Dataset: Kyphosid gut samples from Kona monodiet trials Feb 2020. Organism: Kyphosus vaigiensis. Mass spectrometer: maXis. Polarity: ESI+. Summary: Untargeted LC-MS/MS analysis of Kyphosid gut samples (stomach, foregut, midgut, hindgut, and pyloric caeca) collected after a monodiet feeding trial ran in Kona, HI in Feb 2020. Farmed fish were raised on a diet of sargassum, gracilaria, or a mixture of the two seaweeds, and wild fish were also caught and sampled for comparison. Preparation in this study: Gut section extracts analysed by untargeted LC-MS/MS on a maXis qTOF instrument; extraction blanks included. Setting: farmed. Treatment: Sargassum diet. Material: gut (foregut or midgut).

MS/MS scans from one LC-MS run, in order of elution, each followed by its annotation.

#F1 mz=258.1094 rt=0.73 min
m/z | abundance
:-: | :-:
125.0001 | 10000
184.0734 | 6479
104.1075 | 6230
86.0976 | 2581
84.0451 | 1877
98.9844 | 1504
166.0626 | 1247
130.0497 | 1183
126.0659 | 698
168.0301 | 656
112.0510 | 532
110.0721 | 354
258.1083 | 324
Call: Level 3: C8H20NO6P | [M+H]+ | Glycero-3-phosphocholine or isomer | C[N+](C)(C)CCOP(=O)([O-])OCC(O)CO.
Peak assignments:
- 98.9844: H4O4P+
- 104.1075: C5H14NO+
- 125.0001: C2H6O4P+
- 166.0626: C5H13NO3P+ loss of C3H8O3
- 184.0734: C5H15NO4P+ loss of C3H6O2
- 258.1083: C8H21NO6P+ precursor

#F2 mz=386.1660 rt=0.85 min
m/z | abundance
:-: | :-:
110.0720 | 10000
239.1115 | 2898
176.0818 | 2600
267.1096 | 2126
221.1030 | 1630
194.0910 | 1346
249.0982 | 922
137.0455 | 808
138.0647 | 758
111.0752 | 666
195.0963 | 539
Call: C15H24N5O7+; most likely C15H23N5O7 as [M+H]+. No structure assigned. Class: Polypeptides. Estimated probability 0.97.
Possible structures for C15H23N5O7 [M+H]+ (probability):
- CC(O)C(NC(=O)C(CCC(=O)O)NC(=O)C(N)Cc1cnc[nH]1)C(=O)O: 0.48
- none of these: 0.52
Peak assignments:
- 110.0720: C5H8N3+
- 176.0818: C9H10N3O+
- 249.0982: C11H13N4O3+
- 267.1096: C11H15N4O4+

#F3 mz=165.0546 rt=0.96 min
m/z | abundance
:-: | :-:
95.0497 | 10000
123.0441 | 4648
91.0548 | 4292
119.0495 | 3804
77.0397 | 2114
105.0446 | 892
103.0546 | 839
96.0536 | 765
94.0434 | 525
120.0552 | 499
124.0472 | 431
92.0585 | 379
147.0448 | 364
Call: Ion formula C9H9O3+; adduct and structure open. Estimated probability 1.00.
Peak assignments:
- 91.0548: C7H7+ loss of C2H2O3
- 95.0497: C6H7O+ loss of C3H2O2
- 103.0546: C8H7+ loss of CH2O3
- 119.0495: C8H7O+ loss of CH2O2
- 123.0441: C7H7O2+ loss of C2H2O

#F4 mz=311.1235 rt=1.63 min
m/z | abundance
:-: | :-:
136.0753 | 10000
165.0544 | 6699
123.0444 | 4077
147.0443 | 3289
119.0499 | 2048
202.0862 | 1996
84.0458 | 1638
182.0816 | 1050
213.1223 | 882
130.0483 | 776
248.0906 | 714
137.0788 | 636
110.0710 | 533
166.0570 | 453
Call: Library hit: Glutamyltyrosine; C14H18N2O6; [M+H]+; NC(CCC(=O)NC(Cc1ccc(O)cc1)C(=O)O)C(=O)O.
Peak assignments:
- 119.0499: C8H7O+
- 123.0444: C7H7O2+
- 136.0753: C8H10NO+ tyrosine immonium
- 147.0443: C9H7O2+
- 165.0544: C9H9O3+
- 182.0816: C9H12NO3+
- 202.0862: C12H12NO2+

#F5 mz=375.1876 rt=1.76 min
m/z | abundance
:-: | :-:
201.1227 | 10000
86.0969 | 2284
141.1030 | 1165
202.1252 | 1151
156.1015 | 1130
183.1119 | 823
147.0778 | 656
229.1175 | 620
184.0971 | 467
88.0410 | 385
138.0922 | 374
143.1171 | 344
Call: C15H27N4O7+; most likely C15H26N4O7 as [M+H]+. No structure assigned. Estimated probability 0.96.
Possible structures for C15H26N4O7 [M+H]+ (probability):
- Asp-Ile-Gln, CCC(C)C(NC(=O)C(N)CC(=O)O)C(=O)NC(CCC(N)=O)C(=O)O: 0.07
- Asp-Leu-Gln, CC(C)CC(NC(=O)C(N)CC(=O)O)C(=O)NC(CCC(N)=O)C(=O)O: 0.03
- none of these: 0.90
Peak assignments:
- 86.0969: C5H12N+
- 141.1030: C7H13N2O+
- 156.1015: C8H14NO2+
- 184.0971: C9H14NO3+
- 201.1227: C9H17N2O3+
- 229.1175: C10H17N2O4+

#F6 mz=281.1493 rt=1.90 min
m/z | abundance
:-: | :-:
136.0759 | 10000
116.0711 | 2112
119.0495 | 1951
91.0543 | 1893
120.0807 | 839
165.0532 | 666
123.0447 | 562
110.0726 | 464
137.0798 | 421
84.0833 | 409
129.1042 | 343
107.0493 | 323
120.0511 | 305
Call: [M+H]+ of C14H20N2O4: Tyrosyl-Valine, CC(C)C(NC(=O)C(N)Cc1ccc(O)cc1)C(=O)O, or an isomer much like it. Class: Carboxylic acids and derivatives. Estimated probability 0.95.
Possible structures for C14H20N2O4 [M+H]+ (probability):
- Tyrosyl-Valine, CC(C)C(NC(=O)C(N)Cc1ccc(O)cc1)C(=O)O: 0.95
- none of these: 0.05
Peak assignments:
- 91.0543: C7H7+
- 116.0711: C5H10NO2+
- 119.0495: C8H7O+
- 120.0807: C8H10N+
- 123.0447: C7H7O2+
- 136.0759: C8H10NO+

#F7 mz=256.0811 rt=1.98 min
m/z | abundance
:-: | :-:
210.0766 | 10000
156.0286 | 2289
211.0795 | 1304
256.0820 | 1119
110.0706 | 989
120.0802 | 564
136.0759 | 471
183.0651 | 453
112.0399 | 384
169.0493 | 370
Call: Ion formula C11H14NO6+; adduct and structure open. Estimated probability 0.99.
Peak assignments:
- 120.0802: C8H10N+
- 136.0759: C8H10NO+
- 156.0286: C6H6NO4+
- 183.0651: C9H11O4+ loss of C2H3NO2
- 210.0766: C10H12NO4+ loss of CH2O2
- 256.0820: C11H14NO6+ precursor

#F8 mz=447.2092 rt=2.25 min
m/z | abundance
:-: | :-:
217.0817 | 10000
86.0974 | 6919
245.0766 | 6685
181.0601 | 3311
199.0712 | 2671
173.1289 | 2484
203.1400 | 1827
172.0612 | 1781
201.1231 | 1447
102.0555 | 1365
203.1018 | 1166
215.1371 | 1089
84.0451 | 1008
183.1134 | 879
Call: C18H31N4O9+; most likely C18H30N4O9 as [M+H]+. No structure assigned. Estimated probability 0.97.
Possible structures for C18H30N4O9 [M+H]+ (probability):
- CC(C)CC(NC(=O)C(CCC(=O)O)NC(=O)C(N)CC(=O)O)C(=O)NC(C)C(=O)O (in silico): 0.07
- CCC(C)C(NC(=O)C(CCC(=O)O)NC(=O)C(N)CC(=O)O)C(=O)NC(C)C(=O)O (in silico): 0.04
- none of these: 0.89
Peak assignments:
- 84.0451: C4H6NO+
- 86.0974: C5H12N+
- 102.0555: C4H8NO2+
- 172.0612: C7H10NO4+
- 173.1289: C8H17N2O2+
- 181.0601: C8H9N2O3+
- 183.1134: C9H15N2O2+
- 199.0712: C8H11N2O4+
- 201.1231: C9H17N2O3+
- 203.1400: C9H19N2O3+
- 217.0817: C8H13N2O5+
- 245.0766: C9H13N2O6+

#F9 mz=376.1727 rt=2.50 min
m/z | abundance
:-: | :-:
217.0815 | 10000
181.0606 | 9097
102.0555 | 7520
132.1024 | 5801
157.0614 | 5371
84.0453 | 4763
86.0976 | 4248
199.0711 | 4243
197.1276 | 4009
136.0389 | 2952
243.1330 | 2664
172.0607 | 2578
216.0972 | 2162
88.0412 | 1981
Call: C15H26N3O8+; most likely C15H25N3O8 as [M+H]+. No structure assigned. Class: Polypeptides. Estimated probability 0.96.
Possible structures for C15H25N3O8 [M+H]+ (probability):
- Asp-Glu-Leu, CC(C)CC(NC(=O)C(CCC(=O)O)NC(=O)C(N)CC(=O)O)C(=O)O: 0.10
- Asp-Glu-Ile, CCC(C)C(NC(=O)C(CCC(=O)O)NC(=O)C(N)CC(=O)O)C(=O)O: 0.07
- Glu-Asp-Ile, CCC(C)C(NC(=O)C(CC(=O)O)NC(=O)C(N)CCC(=O)O)C(=O)O: 0.04
- none of these: 0.79
Peak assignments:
- 84.0453: C4H6NO+
- 102.0555: C4H8NO2+
- 132.1024: C6H14NO2+
- 136.0389: C7H6NO2+
- 157.0614: C6H9N2O3+
- 172.0607: C7H10NO4+
- 181.0606: C8H9N2O3+
- 197.1276: C10H17N2O2+
- 199.0711: C8H11N2O4+
- 216.0972: C8H14N3O4+
- 217.0815: C8H13N2O5+

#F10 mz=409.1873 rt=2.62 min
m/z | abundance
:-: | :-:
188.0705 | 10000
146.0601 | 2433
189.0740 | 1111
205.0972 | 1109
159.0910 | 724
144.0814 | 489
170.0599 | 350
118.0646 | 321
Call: Ion formula C22H25N4O4+; adduct and structure open. Class: Indoles and derivatives. Estimated probability 0.99.
Possible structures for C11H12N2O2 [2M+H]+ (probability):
- Tryptophan, NC(Cc1c[nH]c2ccccc12)C(=O)O: 0.30
- none of these: 0.70
Peak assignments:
- 144.0814: C10H10N+
- 146.0601: C9H8NO+
- 159.0910: C10H11N2+
- 188.0705: C11H10NO2+
- 205.0972: C11H13N2O2+

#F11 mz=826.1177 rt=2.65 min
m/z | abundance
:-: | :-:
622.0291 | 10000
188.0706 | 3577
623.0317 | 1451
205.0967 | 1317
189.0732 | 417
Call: No annotation.

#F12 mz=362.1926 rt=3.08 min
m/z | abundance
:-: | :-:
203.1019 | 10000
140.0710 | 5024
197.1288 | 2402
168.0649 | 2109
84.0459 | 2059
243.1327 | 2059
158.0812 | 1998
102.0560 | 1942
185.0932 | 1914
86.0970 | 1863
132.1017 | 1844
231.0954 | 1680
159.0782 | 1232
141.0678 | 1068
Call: C15H28N3O7+; most likely C15H27N3O7 as [M+H]+. No structure assigned. Estimated probability 0.95.
Possible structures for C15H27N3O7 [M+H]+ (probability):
- Thr-Glu-Leu, CC(C)CC(NC(=O)C(CCC(=O)O)NC(=O)C(N)C(C)O)C(=O)O: 0.16
- Thr-Glu-Ile, CCC(C)C(NC(=O)C(CCC(=O)O)NC(=O)C(N)C(C)O)C(=O)O: 0.14
- none of these: 0.70
Peak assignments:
- 86.0970: C5H12N+
- 102.0560: C4H8NO2+
- 132.1017: C6H14NO2+
- 140.0710: C7H10NO2+
- 158.0812: C7H12NO3+
- 159.0782: C9H9N3+•
- 168.0649: C8H10NO3+
- 197.1288: C10H17N2O2+
- 203.1019: C8H15N2O4+

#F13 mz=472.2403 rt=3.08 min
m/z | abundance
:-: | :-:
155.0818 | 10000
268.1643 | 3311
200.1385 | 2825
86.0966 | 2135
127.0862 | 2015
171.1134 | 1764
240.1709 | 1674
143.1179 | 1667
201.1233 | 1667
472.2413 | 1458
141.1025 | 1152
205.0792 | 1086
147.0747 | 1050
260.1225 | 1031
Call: C20H34N5O8+; most likely C20H33N5O8 as [M+H]+. No structure assigned. Estimated probability 0.92.
Peak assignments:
- 86.0966: C5H12N+
- 127.0862: C6H11N2O+
- 141.1025: C7H13N2O+
- 143.1179: C7H15N2O+
- 155.0818: C7H11N2O2+
- 171.1134: C8H15N2O2+
- 201.1233: C9H17N2O3+
- 240.1709: C12H22N3O2+
- 472.2413: C20H34N5O8+ precursor

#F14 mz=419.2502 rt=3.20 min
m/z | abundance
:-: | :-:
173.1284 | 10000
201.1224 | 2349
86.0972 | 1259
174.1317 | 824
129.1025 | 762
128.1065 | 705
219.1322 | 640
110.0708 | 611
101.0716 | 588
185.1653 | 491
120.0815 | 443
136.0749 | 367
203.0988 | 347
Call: C18H35N4O7+; most likely C18H34N4O7 as [M+H]+. No structure assigned. Estimated probability 0.92.
Possible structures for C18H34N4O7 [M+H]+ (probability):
- CC(C)CC(NC(=O)C(CO)NC(=O)C(CC(C)C)NC(=O)C(N)CO)C(=O)O (in silico): 0.04
- CCC(C)C(NC(=O)C(N)CO)C(=O)NC(CO)C(=O)NC(CC(C)C)C(=O)O (in silico): 0.03
- CCC(C)C(NC(=O)C(CO)NC(=O)C(NC(=O)C(N)CO)C(C)CC)C(=O)O (in silico): 0.03
- none of these: 0.90
Peak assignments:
- 86.0972: C5H12N+
- 101.0716: C4H9N2O+
- 110.0708: C5H8N3+
- 120.0815: C8H10N+
- 128.1065: C7H14NO+
- 129.1025: C6H13N2O+
- 173.1284: C8H17N2O2+
- 185.1653: C10H21N2O+

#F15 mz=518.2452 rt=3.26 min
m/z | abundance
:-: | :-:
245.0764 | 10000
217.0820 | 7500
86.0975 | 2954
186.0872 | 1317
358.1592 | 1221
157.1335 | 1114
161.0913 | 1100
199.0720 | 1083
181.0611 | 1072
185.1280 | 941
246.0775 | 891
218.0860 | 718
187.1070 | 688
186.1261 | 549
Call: C21H36N5O10+; most likely C21H35N5O10 as [M+H]+. No structure assigned. Estimated probability 0.92.
Possible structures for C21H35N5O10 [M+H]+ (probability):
- CC(C)CC(NC(=O)C(CCC(=O)O)NC(=O)C(N)CC(=O)O)C(=O)NC(C)C(=O)NC(C)C(=O)O (in silico): 0.07
- CCC(C)C(NC(=O)C(CCC(=O)O)NC(=O)C(N)CC(=O)O)C(=O)NC(C)C(=O)NC(C)C(=O)O (in silico): 0.03
- none of these: 0.90
Peak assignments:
- 157.1335: C8H17N2O+
- 161.0913: C6H13N2O3+
- 181.0611: C8H9N2O3+
- 185.1280: C9H17N2O2+
- 186.0872: C7H12N3O3+
- 187.1070: C8H15N2O3+
- 199.0720: C8H11N2O4+
- 217.0820: C8H13N2O5+
- 245.0764: C9H13N2O6+

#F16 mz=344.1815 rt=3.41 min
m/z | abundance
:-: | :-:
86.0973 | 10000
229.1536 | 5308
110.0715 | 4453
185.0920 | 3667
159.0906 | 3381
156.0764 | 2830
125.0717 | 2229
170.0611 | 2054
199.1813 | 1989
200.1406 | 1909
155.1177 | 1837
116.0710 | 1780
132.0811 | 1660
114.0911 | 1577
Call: C15H26N3O6+; most likely C15H25N3O6 as [M+H]+. No structure assigned. Estimated probability 0.94.
Peak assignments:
- 86.0973: C5H12N+
- 110.0715: C5H8N3+
- 114.0911: C6H12NO+
- 116.0710: C5H10NO2+
- 125.0717: C6H9N2O+
- 132.0811: C9H10N+
- 155.1177: C8H15N2O+
- 156.0764: C6H10N3O2+
- 170.0611: C11H8NO+
- 185.0920: C8H13N2O3+
- 199.1813: C11H23N2O+

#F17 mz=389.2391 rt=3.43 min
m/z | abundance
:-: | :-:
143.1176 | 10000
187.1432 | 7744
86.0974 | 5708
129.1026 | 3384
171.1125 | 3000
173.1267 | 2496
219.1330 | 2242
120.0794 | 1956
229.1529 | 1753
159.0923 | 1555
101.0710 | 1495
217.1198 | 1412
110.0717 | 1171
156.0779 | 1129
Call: C17H33N4O6+; most likely C17H32N4O6 as [M+H]+. No structure assigned. Estimated probability 0.96.
Peak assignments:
- 86.0974: C5H12N+
- 101.0710: C4H9N2O+
- 110.0717: C5H8N3+
- 129.1026: C6H13N2O+
- 143.1176: C7H15N2O+
- 159.0923: C10H11N2+
- 171.1125: C8H15N2O2+

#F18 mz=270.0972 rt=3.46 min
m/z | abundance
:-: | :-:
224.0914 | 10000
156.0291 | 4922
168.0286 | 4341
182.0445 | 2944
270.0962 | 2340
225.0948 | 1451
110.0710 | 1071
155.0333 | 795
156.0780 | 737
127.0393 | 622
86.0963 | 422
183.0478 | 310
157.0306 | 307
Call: C12H16NO6+; most likely C12H15NO6 as [M+H]+. No structure assigned. Estimated probability 0.96.
Possible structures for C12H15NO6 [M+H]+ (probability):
- CC(C)CC(NC(=O)c1ccc(C(=O)O)o1)C(=O)O (in silico): 0.05
- CC(C)CC(NC(=O)c1cc(=O)c(O)co1)C(=O)O (in silico): 0.05
- none of these: 0.90
Peak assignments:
- 86.0963: C5H12N+
- 127.0393: C6H7O3+
- 155.0333: C7H7O4+
- 156.0291: C6H6NO4+
- 168.0286: C7H6NO4+
- 182.0445: C8H8NO4+ loss of C4H8O2
- 224.0914: C11H14NO4+ loss of CH2O2
- 270.0962: C12H16NO6+ precursor

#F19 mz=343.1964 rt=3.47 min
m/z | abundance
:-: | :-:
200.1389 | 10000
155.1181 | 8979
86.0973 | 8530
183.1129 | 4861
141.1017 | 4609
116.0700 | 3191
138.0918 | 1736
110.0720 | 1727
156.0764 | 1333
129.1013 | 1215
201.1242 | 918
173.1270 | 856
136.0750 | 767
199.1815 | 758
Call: C15H27N4O5+; most likely C15H26N4O5 as [M+H]+. No structure assigned. Estimated probability 0.96.
Possible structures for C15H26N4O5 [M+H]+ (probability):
- Asn-Ile-Pro, CCC(C)C(NC(=O)C(N)CC(N)=O)C(=O)N1CCCC1C(=O)O: 0.15
- Asn-Leu-Pro, CC(C)CC(NC(=O)C(N)CC(N)=O)C(=O)N1CCCC1C(=O)O: 0.03
- none of these: 0.82
Peak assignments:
- 86.0973: C5H12N+
- 110.0720: C5H8N3+
- 116.0700: C5H10NO2+
- 136.0750: C8H10NO+
- 138.0918: C8H12NO+
- 141.1017: C7H13N2O+
- 155.1181: C8H15N2O+
- 156.0764: C6H10N3O2+
- 183.1129: C9H15N2O2+
- 199.1815: C11H23N2O+
- 200.1389: C9H18N3O2+
- 201.1242: C9H17N2O3+

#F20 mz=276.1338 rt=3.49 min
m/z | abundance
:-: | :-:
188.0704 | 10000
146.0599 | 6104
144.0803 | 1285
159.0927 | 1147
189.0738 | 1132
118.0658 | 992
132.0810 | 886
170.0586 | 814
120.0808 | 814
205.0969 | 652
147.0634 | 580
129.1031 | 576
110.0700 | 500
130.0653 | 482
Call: Ion formula C14H18N3O3+; adduct and structure open. Class: Carboxylic acids and derivatives. May be an in-source fragment. Estimated probability 1.00.
Peak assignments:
- 118.0658: C8H8N+
- 120.0808: C8H10N+
- 129.1031: C6H13N2O+
- 130.0653: C9H8N+
- 132.0810: C9H10N+
- 144.0803: C10H10N+
- 146.0599: C9H8NO+
- 159.0927: C10H11N2+
- 188.0704: C11H10NO2+ loss of C3H8N2O
- 205.0969: C11H13N2O2+ loss of C3H5NO

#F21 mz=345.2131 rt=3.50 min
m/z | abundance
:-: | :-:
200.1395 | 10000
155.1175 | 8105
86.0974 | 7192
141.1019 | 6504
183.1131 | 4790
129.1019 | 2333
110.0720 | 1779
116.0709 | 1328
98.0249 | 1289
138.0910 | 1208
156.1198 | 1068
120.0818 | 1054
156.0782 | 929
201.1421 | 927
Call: C15H29N4O5+; most likely C15H28N4O5 as [M+H]+. No structure assigned. Estimated probability 0.99.
Possible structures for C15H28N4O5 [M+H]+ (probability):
- Asn-Leu-Val, CC(C)CC(NC(=O)C(N)CC(N)=O)C(=O)NC(C(=O)O)C(C)C: 0.15
- Asn-Ile-Val, CCC(C)C(NC(=O)C(N)CC(N)=O)C(=O)NC(C(=O)O)C(C)C: 0.11
- none of these: 0.74
Peak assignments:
- 86.0974: C5H12N+
- 110.0720: C5H8N3+
- 116.0709: C5H10NO2+
- 120.0818: C8H10N+
- 129.1019: C6H13N2O+
- 138.0910: C8H12NO+
- 141.1019: C7H13N2O+
- 155.1175: C8H15N2O+
- 183.1131: C9H15N2O2+
- 200.1395: C9H18N3O2+

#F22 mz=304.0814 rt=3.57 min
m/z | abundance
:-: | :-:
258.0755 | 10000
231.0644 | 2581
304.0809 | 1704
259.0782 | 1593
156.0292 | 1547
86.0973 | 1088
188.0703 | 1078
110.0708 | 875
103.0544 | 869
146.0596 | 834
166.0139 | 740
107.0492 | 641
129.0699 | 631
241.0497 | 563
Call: C15H14NO6+; most likely C15H13NO6 as [M+H]+. No structure assigned. Estimated probability 0.92.
Possible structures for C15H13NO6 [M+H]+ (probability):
- O=C(NC(Cc1ccccc1)C(=O)O)c1cc(=O)c(O)co1 (in silico): 0.09
- O=C(O)C1=CC(=O)N(C(Cc2ccccc2)C(=O)O)C(=O)C1: 0.06
- O=C1C=C(O)C(=O)C(NC(Cc2ccccc2)C(=O)O)=C1O (in silico): 0.03
- none of these: 0.82
Peak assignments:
- 103.0544: C8H7+
- 107.0492: C7H7O+
- 129.0699: C10H9+
- 146.0596: C9H8NO+
- 156.0292: C6H6NO4+
- 166.0139: C7H4NO4+
- 188.0703: C11H10NO2+
- 231.0644: C13H11O4+ loss of C2H3NO2
- 241.0497: C14H9O4+ loss of CH5NO2
- 258.0755: C14H12NO4+ loss of CH2O2
- 304.0809: C15H14NO6+ precursor

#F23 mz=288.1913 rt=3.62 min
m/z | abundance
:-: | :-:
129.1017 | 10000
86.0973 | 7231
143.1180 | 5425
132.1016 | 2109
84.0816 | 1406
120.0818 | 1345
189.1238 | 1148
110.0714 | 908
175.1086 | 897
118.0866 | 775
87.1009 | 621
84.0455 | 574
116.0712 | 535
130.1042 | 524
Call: C13H26N3O4+; most likely C13H25N3O4 as [M+H]+. No structure assigned. Estimated probability 0.94.
Possible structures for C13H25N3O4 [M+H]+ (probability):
- Gly-Val-Leu, CC(C)CC(NC(=O)C(NC(=O)CN)C(C)C)C(=O)O: 0.10
- Gly-Leu-Val, CC(C)CC(NC(=O)CN)C(=O)NC(C(=O)O)C(C)C: 0.08
- Leu-Gly-Val, CC(C)CC(N)C(=O)NCC(=O)NC(C(=O)O)C(C)C: 0.07
- Gly-Ile-Val, CCC(C)C(NC(=O)CN)C(=O)NC(C(=O)O)C(C)C: 0.06
- Gly-Val-Ile, CCC(C)C(NC(=O)C(NC(=O)CN)C(C)C)C(=O)O: 0.05
- none of these: 0.64
Peak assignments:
- 84.0816: C5H10N+
- 86.0973: C5H12N+
- 110.0714: C5H8N3+
- 116.0712: C5H10NO2+
- 118.0866: C5H12NO2+
- 120.0818: C8H10N+
- 129.1017: C6H13N2O+
- 132.1016: C6H14NO2+
- 143.1180: C7H15N2O+
- 175.1086: C7H15N2O3+
- 189.1238: C8H17N2O3+ loss of C5H9NO

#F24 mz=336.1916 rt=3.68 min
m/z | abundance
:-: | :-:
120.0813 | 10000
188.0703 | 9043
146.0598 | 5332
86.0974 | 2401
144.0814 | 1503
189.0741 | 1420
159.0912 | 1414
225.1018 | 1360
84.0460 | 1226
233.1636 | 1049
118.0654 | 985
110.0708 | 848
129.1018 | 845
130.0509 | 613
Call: C17H26N3O4+; most likely C17H25N3O4 as [M+H]+. No structure assigned. Estimated probability 0.97.
Peak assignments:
- 86.0974: C5H12N+
- 110.0708: C5H8N3+
- 118.0654: C8H8N+
- 120.0813: C8H10N+
- 129.1018: C6H13N2O+
- 130.0509: C5H8NO3+
- 144.0814: C10H10N+
- 146.0598: C9H8NO+
- 159.0912: C10H11N2+
- 188.0703: C11H10NO2+
- 225.1018: C14H13N2O+

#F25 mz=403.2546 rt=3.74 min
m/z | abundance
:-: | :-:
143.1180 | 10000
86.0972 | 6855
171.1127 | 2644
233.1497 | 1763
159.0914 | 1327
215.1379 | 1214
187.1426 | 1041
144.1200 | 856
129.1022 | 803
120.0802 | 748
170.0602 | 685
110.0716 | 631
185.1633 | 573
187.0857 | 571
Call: C18H35N4O6+; most likely C18H34N4O6 as [M+H]+. No structure assigned. Estimated probability 0.97.
Peak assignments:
- 86.0972: C5H12N+
- 110.0716: C5H8N3+
- 120.0802: C8H10N+
- 129.1022: C6H13N2O+
- 143.1180: C7H15N2O+
- 159.0914: C10H11N2+
- 170.0602: C11H8NO+
- 171.1127: C8H15N2O2+
- 233.1497: C10H21N2O4+

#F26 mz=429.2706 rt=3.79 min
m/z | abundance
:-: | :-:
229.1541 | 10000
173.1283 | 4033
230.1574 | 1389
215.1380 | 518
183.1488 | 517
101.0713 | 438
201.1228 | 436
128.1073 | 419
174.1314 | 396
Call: C20H37N4O6+; most likely C20H36N4O6 as [M+H]+. No structure assigned. Estimated probability 0.99.
Possible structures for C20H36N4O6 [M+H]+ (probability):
- CCC(C)C(NC(=O)C1CCCN1C(=O)C(NC(=O)C(N)C(C)O)C(C)C)C(=O)O (in silico): 0.07
- CC(C)CC(NC(=O)C1CCCN1C(=O)C(NC(=O)C(N)C(C)O)C(C)C)C(=O)O (in silico): 0.06
- none of these: 0.87
Peak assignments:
- 101.0713: C4H9N2O+
- 128.1073: C7H14NO+
- 173.1283: C8H17N2O2+
- 183.1488: C10H19N2O+
- 201.1228: C9H17N2O3+
- 229.1541: C11H21N2O3+

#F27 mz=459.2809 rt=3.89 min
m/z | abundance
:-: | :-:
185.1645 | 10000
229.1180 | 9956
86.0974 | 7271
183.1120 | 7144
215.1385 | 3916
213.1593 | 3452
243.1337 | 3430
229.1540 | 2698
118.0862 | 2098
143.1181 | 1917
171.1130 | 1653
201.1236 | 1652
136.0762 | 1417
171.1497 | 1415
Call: C21H39N4O7+; most likely C21H38N4O7 as [M+H]+. No structure assigned. Estimated probability 0.95.
Peak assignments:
- 86.0974: C5H12N+
- 118.0862: C5H12NO2+
- 136.0762: C8H10NO+
- 143.1181: C7H15N2O+
- 171.1130: C8H15N2O2+
- 171.1497: C9H19N2O+
- 183.1120: C9H15N2O2+
- 185.1645: C10H21N2O+
- 201.1236: C9H17N2O3+
- 213.1593: C11H21N2O2+
- 215.1385: C10H19N2O3+
- 229.1180: C10H17N2O4+
- 229.1540: C11H21N2O3+
- 243.1337: C11H19N2O4+

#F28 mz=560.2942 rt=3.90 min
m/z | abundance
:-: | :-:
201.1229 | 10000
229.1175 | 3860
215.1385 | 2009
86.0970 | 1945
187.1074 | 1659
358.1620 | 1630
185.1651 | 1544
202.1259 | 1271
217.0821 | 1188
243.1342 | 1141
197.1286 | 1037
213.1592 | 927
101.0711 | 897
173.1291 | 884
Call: C24H42N5O10+; most likely C24H41N5O10 as [M+H]+. No structure assigned. Estimated probability 0.92.
Peak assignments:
- 86.0970: C5H12N+
- 101.0711: C4H9N2O+
- 173.1291: C8H17N2O2+
- 185.1651: C10H21N2O+
- 187.1074: C8H15N2O3+
- 197.1286: C10H17N2O2+
- 201.1229: C9H17N2O3+
- 213.1592: C11H21N2O2+
- 215.1385: C10H19N2O3+
- 217.0821: C8H13N2O5+
- 243.1342: C11H19N2O4+
- 358.1620: C15H24N3O7+

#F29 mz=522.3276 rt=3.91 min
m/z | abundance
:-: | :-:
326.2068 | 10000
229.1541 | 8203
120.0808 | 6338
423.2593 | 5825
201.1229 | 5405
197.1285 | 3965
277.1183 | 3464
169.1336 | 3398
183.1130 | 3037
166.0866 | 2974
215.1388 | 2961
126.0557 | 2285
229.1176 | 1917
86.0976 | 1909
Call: C26H44N5O6+; most likely C26H43N5O6 as [M+H]+. No structure assigned. Class: Polypeptides. Estimated probability 0.98.
Peak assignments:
- 120.0808: C8H10N+
- 126.0557: C6H8NO2+
- 166.0866: C9H12NO2+
- 169.1336: C9H17N2O+
- 183.1130: C9H15N2O2+
- 197.1285: C10H17N2O2+
- 201.1229: C9H17N2O3+
- 215.1388: C10H19N2O3+
- 229.1176: C10H17N2O4+
- 229.1541: C11H21N2O3+
- 277.1183: C14H17N2O4+
- 326.2068: C16H28N3O4+
- 423.2593: C21H35N4O5+ loss of C5H9NO

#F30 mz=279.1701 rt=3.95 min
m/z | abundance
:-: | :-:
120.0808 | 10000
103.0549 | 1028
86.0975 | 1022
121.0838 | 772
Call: Ion formula C15H23N2O3+; adduct and structure open. Class: Carboxylic acids and derivatives. May be an in-source fragment. Estimated probability 1.00.
Peak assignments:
- 86.0975: C5H12N+
- 103.0549: C8H7+
- 120.0808: C8H10N+

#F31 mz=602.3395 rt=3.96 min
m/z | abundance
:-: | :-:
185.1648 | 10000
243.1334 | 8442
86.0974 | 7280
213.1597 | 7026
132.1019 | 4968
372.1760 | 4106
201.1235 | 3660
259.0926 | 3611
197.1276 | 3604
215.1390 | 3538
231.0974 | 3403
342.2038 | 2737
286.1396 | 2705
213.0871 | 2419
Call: C27H48N5O10+; most likely C27H47N5O10 as [M+H]+. No structure assigned. Estimated probability 0.97.
Peak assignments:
- 86.0974: C5H12N+
- 132.1019: C6H14NO2+
- 185.1648: C10H21N2O+
- 197.1276: C8H15N5O+•
- 201.1235: C9H17N2O3+
- 213.0871: C9H13N2O4+
- 213.1597: C11H21N2O2+
- 215.1390: C10H19N2O3+
- 231.0974: C9H15N2O5+
- 243.1334: C11H19N2O4+
- 259.0926: C10H15N2O6+
- 286.1396: C12H20N3O5+
- 372.1760: C16H26N3O7+

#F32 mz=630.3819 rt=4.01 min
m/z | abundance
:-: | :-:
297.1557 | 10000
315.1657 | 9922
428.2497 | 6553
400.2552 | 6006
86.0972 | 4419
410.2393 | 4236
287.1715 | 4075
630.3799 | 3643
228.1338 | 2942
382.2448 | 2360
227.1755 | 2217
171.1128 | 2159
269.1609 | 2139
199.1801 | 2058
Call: C28H52N7O9+; most likely C28H51N7O9 as [M+H]+. No structure assigned. Estimated probability 0.96.
Peak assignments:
- 86.0972: C5H12N+
- 171.1128: C8H15N2O2+
- 199.1801: C11H23N2O+
- 227.1755: C12H23N2O2+
- 228.1338: C10H18N3O3+
- 269.1609: C12H21N4O3+
- 287.1715: C12H23N4O4+
- 428.2497: C19H34N5O6+
- 630.3799: C28H52N7O9+ precursor

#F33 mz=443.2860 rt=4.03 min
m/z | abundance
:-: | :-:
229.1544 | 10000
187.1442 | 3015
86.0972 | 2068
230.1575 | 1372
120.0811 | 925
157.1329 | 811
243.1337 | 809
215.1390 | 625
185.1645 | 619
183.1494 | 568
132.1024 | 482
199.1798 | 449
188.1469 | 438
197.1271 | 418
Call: C21H39N4O6+; most likely C21H38N4O6 as [M+H]+. No structure assigned. Estimated probability 0.96.
Peak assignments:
- 86.0972: C5H12N+
- 120.0811: C8H10N+
- 132.1024: C6H14NO2+
- 157.1329: C8H17N2O+
- 183.1494: C10H19N2O+
- 185.1645: C10H21N2O+
- 187.1442: C9H19N2O2+
- 199.1798: C11H23N2O+
- 215.1390: C10H19N2O3+
- 229.1544: C11H21N2O3+
- 243.1337: C11H19N2O4+
